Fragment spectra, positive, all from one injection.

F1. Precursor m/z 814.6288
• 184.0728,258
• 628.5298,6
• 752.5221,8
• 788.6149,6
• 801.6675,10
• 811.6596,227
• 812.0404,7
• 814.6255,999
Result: PC 38:2, C46H88NO8P, [M+H]+; phosphatidylcholine by its class-specific fragments. Sum composition; the individual chains are not resolved. RT 7.8 min.
Assigned peaks: 814.6255 = precursor; 184.0728 = C5H15NO4P+

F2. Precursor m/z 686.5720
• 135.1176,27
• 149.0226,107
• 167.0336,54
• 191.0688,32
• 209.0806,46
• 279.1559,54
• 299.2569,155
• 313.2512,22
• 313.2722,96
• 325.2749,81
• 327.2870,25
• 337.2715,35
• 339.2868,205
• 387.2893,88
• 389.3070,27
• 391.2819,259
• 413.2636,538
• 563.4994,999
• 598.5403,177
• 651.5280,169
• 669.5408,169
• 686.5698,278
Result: [M+NH4]+ of DG 40:6, C43H72O5 (rule-based lipid annotation). RT 7.8 min.
Assigned peaks: 686.5698 = precursor; 669.5408 = C43H73O5+ (loss of NH3); 598.5403 = C36H72NO5+ (loss of C7H4); 563.4994 = C36H67O4+; 391.2819 = C24H39O4+; 387.2893 = C25H39O3+; 339.2868 = C21H39O3+; 325.2749 = C20H37O3+; 313.2722 = C19H37O3+; 299.2569 = C18H35O3+; 209.0806 = C11H13O4+; 167.0336 = C8H7O4+; 149.0226 = C8H5O3+

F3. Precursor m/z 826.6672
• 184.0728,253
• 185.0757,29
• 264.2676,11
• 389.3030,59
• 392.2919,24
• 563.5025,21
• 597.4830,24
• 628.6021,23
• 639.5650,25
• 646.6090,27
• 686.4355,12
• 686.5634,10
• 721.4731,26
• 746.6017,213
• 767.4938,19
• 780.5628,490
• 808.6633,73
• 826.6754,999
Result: Lipid: PC O-40:3 (C48H92NO7P, [M+H]+). Only the total of carbons and double bonds is known. RT 7.8 min.
Assigned peaks: 826.6754 = precursor; 746.6017 = C42H85NO7P+ (loss of C6H8); 646.6090 = C42H80NO3+; 628.6021 = C42H78NO2+; 597.4830 = C32H70O7P+; 563.5025 = C36H67O4+; 389.3030 = C25H41O3+; 184.0728 = C5H15NO4P+

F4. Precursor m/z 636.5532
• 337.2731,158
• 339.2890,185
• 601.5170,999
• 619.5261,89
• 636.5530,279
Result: Ion formula C39H74NO5+; adduct and structure open. Class: Glycerolipids. RT 7.9 min.
Assigned peaks: 636.5530 = precursor; 619.5261 = C39H71O5+ (loss of NH3); 601.5170 = C39H69O4+ (loss of H2O + NH3); 339.2890 = C21H39O3+; 337.2731 = C21H37O3+

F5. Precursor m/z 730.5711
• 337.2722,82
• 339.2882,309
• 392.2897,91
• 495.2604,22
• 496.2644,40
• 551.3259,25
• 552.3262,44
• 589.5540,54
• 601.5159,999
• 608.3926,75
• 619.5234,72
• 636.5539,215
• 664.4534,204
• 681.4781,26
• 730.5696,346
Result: Ion formula C41H81NO7P+; adduct and structure open. Class: Glycerophospholipids. RT 7.9 min.
Assigned peaks: 730.5696 = precursor; 619.5234 = C39H72O3P+; 601.5159 = C39H69O4+; 589.5540 = C39H73O3+; 392.2897 = C20H43NO4P+; 339.2882 = C21H39O3+; 337.2722 = C21H37O3+

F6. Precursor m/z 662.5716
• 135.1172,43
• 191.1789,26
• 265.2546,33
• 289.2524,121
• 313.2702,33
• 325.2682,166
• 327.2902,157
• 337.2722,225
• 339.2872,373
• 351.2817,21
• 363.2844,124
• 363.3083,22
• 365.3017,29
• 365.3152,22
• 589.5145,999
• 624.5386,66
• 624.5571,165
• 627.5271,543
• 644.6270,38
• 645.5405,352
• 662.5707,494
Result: Likely formula C41H72O5 ([M+NH4]+, ion C41H76NO5+). Class: Glycerolipids. RT 7.9 min.
Assigned peaks: 662.5707 = precursor; 645.5405 = C41H73O5+ (loss of NH3); 624.5571 = C38H74NO5+ (loss of C3H2); 589.5145 = C38H69O4+ (loss of C3H7NO); 339.2872 = C21H39O3+; 337.2722 = C21H37O3+; 327.2902 = C20H39O3+; 289.2524 = C20H33O+; 135.1172 = C10H15+

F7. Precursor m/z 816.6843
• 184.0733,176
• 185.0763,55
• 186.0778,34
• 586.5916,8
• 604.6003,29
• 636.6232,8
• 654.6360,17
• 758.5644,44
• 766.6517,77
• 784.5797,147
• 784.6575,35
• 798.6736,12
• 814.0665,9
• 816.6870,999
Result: Lipid: PC O-39:1 (C47H94NO7P, [M+H]+). Only the total of carbons and double bonds is known. RT 8.0 min.
Assigned peaks: 816.6870 = precursor; 798.6736 = C47H93NO6P+ (loss of H2O); 784.6575 = C46H91NO6P+ (loss of CH4O); 654.6360 = C41H84NO4+; 604.6003 = C40H78NO2+; 586.5916 = C40H76NO+; 184.0733 = C5H15NO4P+

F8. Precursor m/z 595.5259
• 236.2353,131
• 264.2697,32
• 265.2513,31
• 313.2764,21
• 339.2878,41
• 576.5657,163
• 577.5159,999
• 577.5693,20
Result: Likely formula C37H70O5 ([M+H]+, ion C37H71O5+). RT 8.1 min.
Assigned peaks: 577.5159 = C37H69O4+ (loss of H2O); 339.2878 = C21H39O3+

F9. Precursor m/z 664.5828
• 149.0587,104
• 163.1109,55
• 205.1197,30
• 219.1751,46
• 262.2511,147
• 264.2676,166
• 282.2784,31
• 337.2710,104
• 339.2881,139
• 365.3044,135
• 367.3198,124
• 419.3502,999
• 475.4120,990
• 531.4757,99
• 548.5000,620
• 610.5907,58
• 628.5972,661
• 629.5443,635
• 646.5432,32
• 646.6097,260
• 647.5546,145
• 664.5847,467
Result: Ion formula C41H78NO5+; adduct and structure open. Class: Glycerolipids. RT 8.2 min.
Assigned peaks: 664.5847 = precursor; 548.5000 = C35H66NO3+; 531.4757 = C35H63O3+; 475.4120 = C31H55O3+; 419.3502 = C27H47O3+; 367.3198 = C23H43O3+; 365.3044 = C23H41O3+; 339.2881 = C21H39O3+; 337.2710 = C21H37O3+; 264.2676 = C18H34N+; 262.2511 = C18H32N+; 219.1751 = C15H23O+; 163.1109 = C11H15O+; 149.0587 = C9H9O2+

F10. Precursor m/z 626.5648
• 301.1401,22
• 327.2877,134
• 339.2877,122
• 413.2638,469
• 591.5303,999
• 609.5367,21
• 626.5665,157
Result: Likely formula C38H72O5 ([M+NH4]+, ion C38H76NO5+). Class: Glycerolipids. RT 8.3 min.
Assigned peaks: 626.5665 = precursor; 591.5303 = C38H71O4+ (loss of H2O + NH3); 339.2877 = C21H39O3+; 327.2877 = C20H39O3+

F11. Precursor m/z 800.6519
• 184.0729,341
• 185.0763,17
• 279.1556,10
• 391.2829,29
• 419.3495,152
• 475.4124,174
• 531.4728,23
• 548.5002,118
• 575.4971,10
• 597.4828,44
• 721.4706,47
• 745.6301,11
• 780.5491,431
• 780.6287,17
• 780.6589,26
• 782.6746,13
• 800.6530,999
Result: ether phosphatidylcholine; PC O-38:2; C46H90NO7P; [M+H]+. RT 8.4 min.
Assigned peaks: 800.6530 = precursor; 597.4828 = C32H70O7P+; 548.5002 = C35H66NO3+; 531.4728 = C35H63O3+; 475.4124 = C31H55O3+; 419.3495 = C27H47O3+; 391.2829 = C24H39O4+; 184.0729 = C5H15NO4P+

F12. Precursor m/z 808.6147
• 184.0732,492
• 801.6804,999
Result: Unassigned. RT 8.4 min.

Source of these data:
Run type: pooled QC
Title: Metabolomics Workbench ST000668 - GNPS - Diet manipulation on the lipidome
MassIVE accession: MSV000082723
